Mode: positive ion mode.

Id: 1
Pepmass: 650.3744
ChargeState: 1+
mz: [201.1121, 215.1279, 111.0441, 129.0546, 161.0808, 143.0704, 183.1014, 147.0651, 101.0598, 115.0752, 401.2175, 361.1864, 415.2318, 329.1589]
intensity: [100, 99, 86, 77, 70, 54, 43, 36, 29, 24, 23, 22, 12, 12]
ion: ["C10H17O4+", "C11H19O4+", "C6H7O2+", "C6H9O3+", "C7H13O4+", "C7H11O3+", "C10H15O3+", "C6H11O4+", "C5H9O2+", "C6H11O2+", "C20H33O8+", "C17H29O8+", "C21H35O8+", "C16H25O7+"]
Call: C31H56NO13+; most likely C31H52O13 as [M+NH4]+. No structure assigned. RT = 594 s

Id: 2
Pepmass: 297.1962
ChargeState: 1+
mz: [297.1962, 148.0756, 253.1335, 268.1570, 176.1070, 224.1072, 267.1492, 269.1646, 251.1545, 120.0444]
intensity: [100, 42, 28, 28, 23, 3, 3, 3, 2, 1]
ion: ["precursor", "C9H10NO+ loss of C10H15N", "C16H17N2O+ loss of C3H8", "C17H20N2O+•", "C11H14NO+ loss of C8H11N", "C15H14NO+ loss of C4H11N", "C17H19N2O+ loss of C2H6", "C17H21N2O+ loss of C2H4", null, null]
Call: C19H25N2O+; most likely C19H24N2O as [M+H]+. No structure assigned. Class: Benzene and substituted derivatives. RT = 596 s.
Possible structures for C19H24N2O [M+H]+ (probability): [4-(diethylamino)phenyl]-[4-(ethylamino)phenyl]methanone, CCNc1ccc(C(=O)c2ccc(N(CC)CC)cc2)cc1 0.30; something else 0.70

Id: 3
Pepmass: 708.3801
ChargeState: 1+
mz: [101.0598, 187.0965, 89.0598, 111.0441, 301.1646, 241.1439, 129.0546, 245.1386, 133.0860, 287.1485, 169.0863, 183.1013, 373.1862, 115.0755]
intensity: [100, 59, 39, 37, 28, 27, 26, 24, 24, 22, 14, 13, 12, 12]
ion: ["C5H9O2+", "C9H15O4+", "C4H9O2+", "C6H7O2+", "C15H25O6+", "C13H21O4+", "C6H9O3+", "C12H21O5+", "C6H13O3+", "C14H23O6+", "C9H13O3+", "C10H15O3+", "C18H29O8+", "C6H11O2+"]
Call: C33H58NO15+; most likely C33H54O15 as [M+NH4]+. No structure assigned. RT = 599 s

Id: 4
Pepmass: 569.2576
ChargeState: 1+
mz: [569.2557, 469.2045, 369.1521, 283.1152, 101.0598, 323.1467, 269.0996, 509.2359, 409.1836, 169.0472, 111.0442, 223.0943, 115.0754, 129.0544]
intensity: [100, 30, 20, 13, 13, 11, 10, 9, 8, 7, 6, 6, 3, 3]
ion: ["precursor", "C21H34NaO10+ loss of C5H8O2", "C16H26NaO8+", "C12H20NaO6+", "C5H9O2+", "C15H24NaO6+", "C11H18NaO6+", "C24H38NaO10+ loss of C2H4O2", "C19H30NaO8+ loss of C7H12O4", "C6H10NaO4+", "C6H7O2+", "C10H16NaO4+", "C6H11O2+", "C6H9O3+"]
Call: C26H42NaO12+; most likely C26H42O12 as [M+Na]+. No structure assigned. RT = 601 s

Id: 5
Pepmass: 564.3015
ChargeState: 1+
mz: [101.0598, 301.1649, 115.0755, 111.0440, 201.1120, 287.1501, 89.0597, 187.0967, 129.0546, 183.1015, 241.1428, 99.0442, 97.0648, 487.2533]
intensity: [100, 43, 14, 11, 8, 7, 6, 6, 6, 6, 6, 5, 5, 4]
ion: ["C5H9O2+", "C15H25O6+", "C6H11O2+", "C6H7O2+", "C10H17O4+", null, "C4H9O2+", "C9H15O4+", "C6H9O3+", "C10H15O3+", "C13H21O4+", "C5H7O2+", "C6H9O+", "C24H39O10+ loss of C2H7NO2"]
Call: C26H46NO12+; most likely C26H42O12 as [M+NH4]+. No structure assigned. Class: Carboxylic acids and derivatives. RT = 602 s

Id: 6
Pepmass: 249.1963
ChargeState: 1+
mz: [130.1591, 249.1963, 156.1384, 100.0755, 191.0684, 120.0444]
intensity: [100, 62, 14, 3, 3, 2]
ion: ["C8H20N+ loss of C7H5NO", "precursor", "C9H18NO+ loss of C6H7N", null, null, null]
Call: C15H25N2O+; most likely C15H24N2O as [M+H]+. No structure assigned. Class: Benzene and substituted derivatives. RT = 606 s.
Possible structures for C15H24N2O [M+H]+ (probability): 1,1-dibutyl-3-phenylurea, CCCCN(CCCC)C(=O)Nc1ccccc1 0.46; CC(C)CN(CC(C)C)C(=O)Nc1ccccc1 0.11; something else 0.43

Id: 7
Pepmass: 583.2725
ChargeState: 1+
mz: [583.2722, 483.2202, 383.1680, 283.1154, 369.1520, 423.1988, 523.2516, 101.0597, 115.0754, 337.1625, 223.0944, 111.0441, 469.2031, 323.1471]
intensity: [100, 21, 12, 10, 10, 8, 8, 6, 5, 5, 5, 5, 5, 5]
ion: ["precursor", "C22H36NaO10+ loss of C5H8O2", "C17H28NaO8+", "C12H20NaO6+", "C16H26NaO8+", "C20H32NaO8+ loss of C7H12O4", "C25H40NaO10+ loss of C2H4O2", "C5H9O2+", "C6H11O2+", "C16H26NaO6+", "C10H16NaO4+", "C6H7O2+", null, "C15H24NaO6+"]
Call: C27H44NaO12+; most likely C27H44O12 as [M+Na]+. No structure assigned. RT = 608 s

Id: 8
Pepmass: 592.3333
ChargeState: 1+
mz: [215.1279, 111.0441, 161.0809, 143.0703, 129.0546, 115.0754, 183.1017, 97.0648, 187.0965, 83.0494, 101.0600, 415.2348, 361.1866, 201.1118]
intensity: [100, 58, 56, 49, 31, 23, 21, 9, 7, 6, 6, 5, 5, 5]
ion: ["C11H19O4+", "C6H7O2+", "C7H13O4+", "C7H11O3+", "C6H9O3+", "C6H11O2+", "C10H15O3+", "C6H9O+", "C9H15O4+", "C5H7O+", "C5H9O2+", null, "C17H29O8+", "C10H17O4+"]
Call: C28H50NO12+; most likely C28H46O12 as [M+NH4]+. No structure assigned. RT = 611 s

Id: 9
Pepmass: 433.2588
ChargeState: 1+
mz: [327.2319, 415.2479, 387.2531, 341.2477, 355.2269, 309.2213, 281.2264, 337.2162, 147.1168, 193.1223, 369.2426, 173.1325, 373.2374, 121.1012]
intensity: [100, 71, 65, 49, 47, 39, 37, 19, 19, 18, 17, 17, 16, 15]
ion: ["C22H31O2+ loss of C3H6O4", "C25H35O5+ loss of H2O", "C24H35O4+ loss of CH2O2", "C23H33O2+ loss of C2H4O4", "C23H31O3+ loss of C2H6O3", "C22H29O+ loss of C3H8O5", "C21H29+ loss of C4H8O6", "C23H29O2+ loss of C2H8O4", "C11H15+", "C12H17O2+", "C24H33O3+ loss of CH2O2 + H2O", "C13H17+", "C23H33O4+ loss of C2H4O2", "C9H13+"]
Call: Composition C25H37O6+; not identified further. RT = 612 s

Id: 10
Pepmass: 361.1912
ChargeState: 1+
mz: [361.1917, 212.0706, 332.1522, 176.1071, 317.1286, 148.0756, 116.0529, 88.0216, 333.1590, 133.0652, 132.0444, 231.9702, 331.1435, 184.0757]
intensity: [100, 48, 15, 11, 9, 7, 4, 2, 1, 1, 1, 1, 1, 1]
ion: ["precursor", "C13H10NO2+ loss of C10H15N", "C21H20N2O2+•", "C11H14NO+ loss of C12H11NO", "C20H17N2O2+ loss of C3H8", "C9H10NO+", null, null, null, null, null, null, null, null]
Call: Composition C23H25N2O2+; not identified further. RT = 615 s

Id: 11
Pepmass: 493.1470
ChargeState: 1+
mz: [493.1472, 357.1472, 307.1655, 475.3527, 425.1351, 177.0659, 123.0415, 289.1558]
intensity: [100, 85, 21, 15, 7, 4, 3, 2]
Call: Unknown. RT = 617 s

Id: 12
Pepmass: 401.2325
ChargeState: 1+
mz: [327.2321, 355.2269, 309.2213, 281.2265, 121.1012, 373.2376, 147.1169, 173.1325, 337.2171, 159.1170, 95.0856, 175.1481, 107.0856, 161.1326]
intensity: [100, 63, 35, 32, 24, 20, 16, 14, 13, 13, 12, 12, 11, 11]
ion: ["C22H31O2+ loss of C2H2O3", "C23H31O3+ loss of CH2O2", "C22H29O+ loss of C2H4O4", "C21H29+ loss of C3H4O5", "C9H13+", "C23H33O4+ loss of CO", "C11H15+", "C13H17+", "C23H29O2+ loss of CH2O2 + H2O", "C12H15+", "C7H11+", "C13H19+", "C8H11+", "C12H17+"]
Call: Composition C24H33O5+; not identified further. RT = 619 s

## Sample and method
Source given for the study: environmental samples
Instrument: Q Exactive
Preparation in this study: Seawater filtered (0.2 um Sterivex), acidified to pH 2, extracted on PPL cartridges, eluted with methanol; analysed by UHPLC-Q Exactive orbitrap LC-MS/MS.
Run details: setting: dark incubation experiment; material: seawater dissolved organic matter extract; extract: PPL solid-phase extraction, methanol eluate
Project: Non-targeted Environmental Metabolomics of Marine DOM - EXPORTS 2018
